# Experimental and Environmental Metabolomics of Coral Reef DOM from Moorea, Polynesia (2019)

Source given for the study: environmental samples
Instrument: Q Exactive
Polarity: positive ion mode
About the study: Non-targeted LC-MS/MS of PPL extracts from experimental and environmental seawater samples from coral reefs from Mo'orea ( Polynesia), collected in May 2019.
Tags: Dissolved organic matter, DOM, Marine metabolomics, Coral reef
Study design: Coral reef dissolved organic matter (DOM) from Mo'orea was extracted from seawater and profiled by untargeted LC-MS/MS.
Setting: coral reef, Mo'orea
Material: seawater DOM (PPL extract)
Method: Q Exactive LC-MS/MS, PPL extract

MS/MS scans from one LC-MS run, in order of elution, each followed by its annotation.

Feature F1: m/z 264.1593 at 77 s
83.049 1; 88.076 1; 93.070 1; 95.049 1; 98.060 1; 98.096 1; 101.060 1; 103.039 1; 108.081 1; 111.045 1; 113.060 1; 121.066 1; 124.076 1; 125.060 1; 134.082 1 C5H12NO3+; 142.123 1; 144.066 31 C6H10NO3+; 160.133 3 C8H18NO2+; 165.091 1; 174.149 2; 190.071 4; 190.122 1; 200.107 1; 202.125 1; 204.103 1; 211.097 1; 218.083 1; 218.117 1 C13H16NO2+ loss of C2H6O; 220.133 1; 229.072 1; 236.092 1; 246.094 1; 246.112 2; 246.151 1; 247.112 1; 264.161 100 C15H22NO3+ precursor
Ion formula C15H22NO3+; adduct and structure open.

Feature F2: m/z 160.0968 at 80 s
79.054 2; 81.070 3; 86.060 2; 87.044 1; 90.037 1; 90.948 1; 96.081 4 C6H10N+ loss of CH2O2 + H2O; 98.096 100 C6H12N+ loss of CH2O3; 100.076 7 C5H10NO+ loss of C2H4O2; 100.112 1; 113.964 5; 114.091 21 C6H12NO+ loss of CH2O2; 114.128 1; 116.107 1; 118.032 2; 131.974 2; 132.081 2; 132.102 1; 142.086 40 C7H12NO2+ loss of H2O; 160.097 17 C7H14NO3+ precursor
C7H14NO3+; most likely C7H13NO3 as [M+H]+. No structure assigned.
Possible structures for C7H13NO3 [M+H]+ (probability): 7-amino-3-oxoheptanoic acid, NCCCCC(=O)CC(=O)O 0.10; other 0.90

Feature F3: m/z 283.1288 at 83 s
89.060 17 C4H9O2+; 95.049 4 C6H7O+; 95.086 5 C7H11+; 98.060 3 C5H8NO+; 99.044 7 C5H7O2+; 107.086 5 C8H11+; 109.065 4 C7H9O+; 110.060 4 C6H8NO+; 119.086 3 C9H11+; 120.081 4 C8H10N+; 121.101 4 C9H13+; 123.080 4 C8H11O+; 124.076 4 C7H10NO+; 133.086 7 C6H13O3+; 135.080 4 C9H11O+; 137.046 12; 149.096 4 C10H13O+; 151.062 17 C8H9NO2+•; 161.096 4 C11H13O+; 177.091 4 C11H13O2+; 178.086 4 C10H12NO2+; 205.122 4; 209.093 4 C10H13N2O3+ loss of C3H6O2; 219.114 4; 220.096 7 C12H14NO3+ loss of CH5NO2; 221.129 5 C12H17N2O2+ loss of CH2O3; 237.088 6 C11H13N2O4+ loss of C2H6O; 237.127 7; 247.108 9 C13H15N2O3+ loss of 2 H2O; 247.133 3; 248.092 6 C13H14NO4+ loss of H2O + NH3; 265.082 8; 265.118 27 C13H17N2O4+ loss of H2O; 265.147 4; 266.101 8; 283.130 100 C13H19N2O5+ precursor
Ion formula C13H19N2O5+; adduct and structure open.

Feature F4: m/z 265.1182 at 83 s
93.070 2 C7H9+; 95.086 2 C7H11+; 99.044 2 C5H7O2+; 107.085 2 C8H11+; 119.086 2 C9H11+; 121.065 2 C8H9O+; 131.085 2 C10H11+; 133.101 2 C10H13+; 135.081 2 C9H11O+; 144.065 2 C6H10NO3+; 145.069 3; 147.081 3 C10H11O+; 159.117 2 C12H15+; 161.096 3 C11H13O+; 177.103 3 C10H13N2O+ loss of C3H4O3; 187.112 2; 201.103 2 C12H13N2O+ loss of CH2O2 + H2O; 201.127 2; 202.087 2 C12H12NO2+ loss of CH5NO2; 202.107 2; 203.106 3; 204.102 2 C12H14NO2+ loss of CH3NO2; 205.123 2; 219.077 2 C11H11N2O3+ loss of C2H6O; 219.113 7 C12H15N2O2+ loss of CH2O2; 220.097 2 C12H14NO3+ loss of CH3NO; 221.092 2 C11H13N2O3+ loss of C2H4O; 221.130 2; 229.123 2; 237.124 2 C12H17N2O3+ loss of CO; 247.071 2; 247.109 27 C13H15N2O3+ loss of H2O; 247.135 4; 247.147 2; 248.091 4; 265.119 100 C13H17N2O4+ precursor
Ion formula C13H17N2O4+; adduct and structure open.

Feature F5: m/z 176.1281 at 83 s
81.070 1; 98.096 47 C6H12N+ loss of C2H6O3; 100.076 2; 101.060 5 C5H9O2+ loss of C3H9NO; 106.992 1; 113.060 2; 116.071 2; 116.107 70 C6H14NO+ loss of C2H4O2; 125.003 2; 130.065 3; 134.081 3; 134.118 31 C6H16NO2+ loss of C2H2O; 140.107 5 C8H14NO+ loss of 2 H2O; 141.055 2; 148.075 1; 158.060 3; 158.118 100 C8H16NO2+ loss of H2O; 159.066 2; 176.128 5 C8H18NO3+ precursor
C8H18NO3+; most likely C8H17NO3 as [M+H]+. No structure assigned.
Possible structures for C8H17NO3 [M+H]+ (probability): N,N-bis(2-hydroxypropyl)acetamide, CC(=O)N(CC(C)O)CC(C)O 0.12; other 0.88

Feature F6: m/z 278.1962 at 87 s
81.070 2; 96.081 2; 98.096 16 C6H12N+; 103.039 13 C4H7O3+; 111.044 1; 114.091 6 C6H12NO+; 116.107 8 C6H14NO+; 138.055 1; 138.128 3; 144.065 2; 154.123 3; 156.138 34 C9H18NO+; 168.066 1; 174.149 100 C9H20NO2+; 192.159 2; 216.159 2; 218.138 4 C10H20NO4+ loss of C3H8O; 236.149 16 C10H22NO5+ loss of C3H6; 260.093 1; 260.130 1; 260.186 4 C13H26NO4+ loss of H2O; 278.197 38 C13H28NO5+ precursor
Ion formula C13H28NO5+; adduct and structure open. Class: Carboxylic acids and derivatives.

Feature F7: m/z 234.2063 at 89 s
81.070 2; 86.060 1; 96.081 2; 97.065 2; 98.096 20 C6H12N+; 99.044 1; 101.060 2; 110.060 1; 114.091 4 C6H12NO+; 116.107 8 C6H14NO+; 125.060 1; 138.128 3; 139.075 1; 153.091 1; 156.138 34 C9H18NO+ loss of C3H10O2; 158.154 2; 174.149 100 C9H20NO2+ loss of C3H8O; 181.086 1; 199.097 2; 216.029 1; 216.102 2; 216.196 3; 234.206 86 C12H28NO3+ precursor
Ion formula C12H28NO3+; adduct and structure open. Class: Organooxygen compounds.

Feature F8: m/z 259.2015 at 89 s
81.070 1; 84.081 3; 85.065 2; 86.060 2; 86.097 2; 93.070 4; 94.065 2; 95.049 3; 95.086 1; 97.065 2; 99.044 3; 100.075 4 C5H10NO+; 102.091 2; 109.065 3; 111.044 2; 112.076 100 C6H10NO+; 113.060 2; 114.092 2; 119.053 5; 125.060 3; 128.070 2; 130.086 6 C6H12NO2+; 137.060 2; 139.076 1; 142.086 2; 153.055 2; 160.097 3; 172.133 5 C9H18NO2+ loss of C4H9NO; 179.071 2; 179.107 2; 189.160 3; 199.111 2; 200.128 4 C10H18NO3+ loss of C3H9N; 241.121 3; 242.104 2; 259.202 98 C13H27N2O3+ precursor
Ion formula C13H27N2O3+; adduct and structure open.

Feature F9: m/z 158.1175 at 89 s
76.076 100 C3H10NO+ loss of C5H6O; 78.997 8; 79.054 4 C6H7+ loss of C2H9NO2; 81.058 2; 83.086 30 C6H11+ loss of C2H5NO2; 84.045 2; 84.081 5 C5H10N+ loss of C3H6O2; 86.060 2; 86.097 4; 94.065 5 C6H8N+ loss of C2H8O2; 95.049 2; 95.086 6 C7H11+ loss of CH5NO2; 96.081 20 C6H10N+ loss of C2H6O2; 97.008 25; 97.065 3; 98.060 21 C5H8NO+ loss of C3H8O; 98.096 32 C6H12N+ loss of C2H4O2; 99.044 3; 100.076 3; 100.112 2; 101.060 2; 102.055 2; 102.091 9 C5H12NO+ loss of C3H4O; 106.992 40; 112.076 45 C6H10NO+ loss of C2H6O; 113.060 2; 114.055 2; 114.091 30 C6H12NO+ loss of C2H4O; 116.071 9 C5H10NO2+ loss of C3H6; 116.107 44 C6H14NO+ loss of C2H2O; 125.003 53; 130.086 3; 140.071 19; 140.107 8 C8H14NO+ loss of H2O; 140.143 2; 158.118 99 C8H16NO2+ precursor
Ion formula C8H16NO2+; adduct and structure open.

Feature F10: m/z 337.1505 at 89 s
76.040 4 C2H6NO2+; 83.049 2; 87.055 5 C3H7N2O+; 95.049 2; 99.044 1; 103.054 2; 110.060 1; 115.050 17 C4H7N2O2+; 120.081 100 C8H10N+; 132.081 3; 133.061 13 C4H9N2O3+; 135.080 1; 152.071 1; 161.096 1; 166.086 2; 174.185 3; 177.102 17 C10H13N2O+; 190.082 12 C6H12N3O4+; 205.097 28 C11H13N2O2+; 247.106 1; 249.123 2; 259.108 2; 262.119 4 C13H16N3O3+ loss of C2H5NO2; 273.123 2; 275.103 2; 275.139 2; 277.120 2; 291.099 2; 291.134 2; 292.128 2; 301.082 2; 301.116 3; 319.092 4; 319.130 11; 320.119 3; 320.158 1
C15H21N4O5+; most likely C15H20N4O5 as [M+H]+. No structure assigned. Class: Polypeptides.
Possible structures for C15H20N4O5 [M+H]+ (probability): NC(Cc1ccccc1)C(=O)NCC(=O)NCC(=O)NCC(=O)O (in silico) 0.21; other 0.79

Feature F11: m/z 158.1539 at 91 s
76.076 33 C3H10NO+ loss of C6H10; 78.997 2; 79.054 1; 81.057 1; 83.086 9 C6H11+ loss of C3H9NO; 84.081 1; 86.097 1; 94.065 1; 95.086 1; 96.081 5 C6H10N+ loss of C3H10O; 97.008 6; 97.065 1; 98.060 4; 98.096 9 C6H12N+ loss of C3H8O; 99.044 1; 100.076 1; 101.060 1; 102.055 1; 102.091 2 C5H12NO+ loss of C4H8; 106.992 10; 112.076 11; 113.060 1; 114.055 1; 114.091 8 C6H12NO+ loss of C3H8; 116.071 2; 116.107 11 C6H14NO+ loss of C3H6; 125.003 13; 126.055 1; 130.086 1; 140.070 5; 140.107 2; 158.154 100 C9H20NO+ precursor
C9H20NO+; most likely C9H19NO as [M+H]+. No structure assigned.

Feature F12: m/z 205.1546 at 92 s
79.054 2; 81.034 2; 81.070 2; 83.049 2; 87.044 2; 87.055 3; 91.054 2; 93.070 3; 95.049 3; 95.086 4; 97.065 2; 98.096 54 C6H12N+; 99.044 3; 100.076 3; 105.070 2; 107.086 2; 109.065 2; 111.044 2; 111.080 2; 116.107 3; 119.086 2; 120.081 5 C8H10N+ loss of CH11NO3; 123.080 2; 127.058 2; 131.086 3; 135.080 2; 137.096 3; 142.086 53 C7H12NO2+ loss of C2H9NO; 145.102 3; 159.081 3; 159.117 3; 160.097 100 C7H14NO3+ loss of C2H7N; 163.087 2; 163.112 3; 187.078 12; 187.111 4
Ion formula C9H21N2O3+; adduct and structure open.

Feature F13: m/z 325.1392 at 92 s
98.096 4 C6H12N+; 99.044 4 C5H7O2+; 109.065 4 C7H9O+; 110.060 9 C6H8NO+; 120.081 56 C8H10N+; 124.076 6 C7H10NO+; 137.060 4 C8H9O2+; 140.070 6 C7H10NO2+; 142.086 5 C7H12NO2+; 145.101 4 C11H13+; 150.055 4 C8H8NO2+; 152.071 4 C8H10NO2+; 154.050 4 C7H8NO3+; 160.097 11 C7H14NO3+; 166.086 37 C9H12NO2+; 173.096 4 C12H13O+; 190.087 6; 194.081 4 C10H12NO3+; 201.091 6 C13H13O2+; 218.081 5 C12H12NO3+; 236.092 5 C12H14NO4+ loss of C3H7NO2; 261.086 6; 261.122 5; 262.108 6 C14H16NO4+ loss of CH5NO2; 263.103 8 C13H15N2O4+ loss of C2H6O2; 263.139 8 C14H19N2O3+ loss of CH2O3; 279.101 8; 279.131 8; 280.121 5; 289.082 8; 289.118 13 C15H17N2O4+ loss of 2 H2O; 290.104 8; 307.093 25; 307.129 39 C15H19N2O5+ loss of H2O; 308.119 13; 325.141 100 C15H21N2O6+ precursor
Best ion formula, uncertain: C15H21N2O6+.

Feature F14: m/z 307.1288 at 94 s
93.070 2 C7H9+; 95.049 2 C6H7O+; 95.085 2 C7H11+; 97.065 2 C6H9O+; 99.044 2 C5H7O2+; 107.086 2 C8H11+; 109.065 2 C7H9O+; 119.085 1 C9H11+; 123.080 1 C8H11O+; 124.076 2 C7H10NO+; 128.143 3; 138.055 2 C7H8NO2+; 152.070 2 C8H10NO2+; 161.096 2 C11H13O+; 163.075 2 C10H11O2+; 168.066 1 C8H10NO3+; 173.132 1 C13H17+; 174.149 1; 178.110 2 C10H14N2O+•; 200.107 1 C13H14NO+; 243.116 1; 244.097 2 C14H14NO3+ loss of CH5NO2; 244.119 1; 245.128 3 C14H17N2O2+ loss of CH2O3; 247.073 1; 247.109 2; 261.123 4 C14H17N2O3+ loss of CH2O2; 262.107 2 C14H16NO4+ loss of CH3NO; 263.103 2 C13H15N2O4+ loss of C2H4O; 263.141 2; 271.107 1 C15H15N2O3+ loss of 2 H2O; 289.082 3; 289.118 16 C15H17N2O4+ loss of H2O; 289.151 3; 290.104 2; 307.129 100 C15H19N2O5+ precursor
Ion formula C15H19N2O5+; adduct and structure open.

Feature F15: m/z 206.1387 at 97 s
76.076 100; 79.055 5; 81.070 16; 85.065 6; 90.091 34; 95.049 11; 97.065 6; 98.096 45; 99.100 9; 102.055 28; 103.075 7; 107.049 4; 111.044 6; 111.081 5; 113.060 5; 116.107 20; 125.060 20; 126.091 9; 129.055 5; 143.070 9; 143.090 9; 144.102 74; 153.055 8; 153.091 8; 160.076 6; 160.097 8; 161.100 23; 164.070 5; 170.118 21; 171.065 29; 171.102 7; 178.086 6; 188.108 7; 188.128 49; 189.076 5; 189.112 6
Unassigned.

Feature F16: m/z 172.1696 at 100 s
81.070 2; 83.049 1; 83.086 8 C6H11+ loss of C4H11NO; 84.045 1; 84.081 1; 88.076 1; 90.091 49 C4H12NO+ loss of C6H10; 93.070 1; 95.049 1; 98.060 1; 98.097 1; 100.112 1; 101.116 1; 107.950 1; 109.065 7; 109.101 4 C8H13+ loss of C2H9NO; 111.044 1; 112.039 1; 112.076 3; 113.060 1; 125.961 1; 126.055 1; 126.091 2; 127.039 1; 127.075 1; 130.050 1; 130.086 1; 130.967 3; 137.060 14; 148.977 4; 154.086 4; 154.123 1; 155.070 1; 155.107 1; 172.170 100 C10H22NO+ precursor
C10H22NO+; most likely C10H21NO as [M+H]+. No structure assigned.

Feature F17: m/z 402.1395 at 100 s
127.039 13 C6H7O3+; 128.144 26; 157.101 14 C12H13+; 201.091 14 C13H13O2+; 213.091 16 C14H13O2+; 215.070 17 C13H11O3+; 217.087 14 C13H13O3+; 229.087 14 C14H13O3+; 231.065 13; 231.102 19 C14H15O3+; 233.081 13 C13H13O4+; 247.097 19 C14H15O4+; 257.081 23 C15H13O4+; 259.097 17 C15H15O4+; 261.076 19 C14H13O5+; 275.092 30 C15H15O5+; 277.108 13 C15H17O5+; 285.076 24 C16H13O5+; 285.113 19; 293.067 14; 293.104 19; 303.050 15 C15H11O7+ loss of C2H13NO3; 303.087 40 C16H15O6+ loss of CH9NO4; 303.123 20; 321.062 23; 321.098 63; 331.081 32 C17H15O7+ loss of H9NO3; 331.119 22; 339.111 32; 349.056 15; 349.093 80 C17H17O8+ loss of 2 H2O + NH3; 349.128 30; 367.059 29; 367.103 100 C17H19O9+ loss of H2O + NH3; 384.129 14 C17H22NO9+ loss of H2O; 385.115 49
Ion formula C17H24NO10+; adduct and structure open.

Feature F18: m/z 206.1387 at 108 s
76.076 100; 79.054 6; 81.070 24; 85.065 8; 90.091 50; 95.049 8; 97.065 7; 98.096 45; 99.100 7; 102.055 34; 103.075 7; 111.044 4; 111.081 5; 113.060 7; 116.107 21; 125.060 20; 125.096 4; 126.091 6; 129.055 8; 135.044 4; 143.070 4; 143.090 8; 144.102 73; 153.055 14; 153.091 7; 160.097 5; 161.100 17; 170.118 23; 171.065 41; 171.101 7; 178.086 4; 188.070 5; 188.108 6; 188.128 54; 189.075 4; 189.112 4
No annotation.
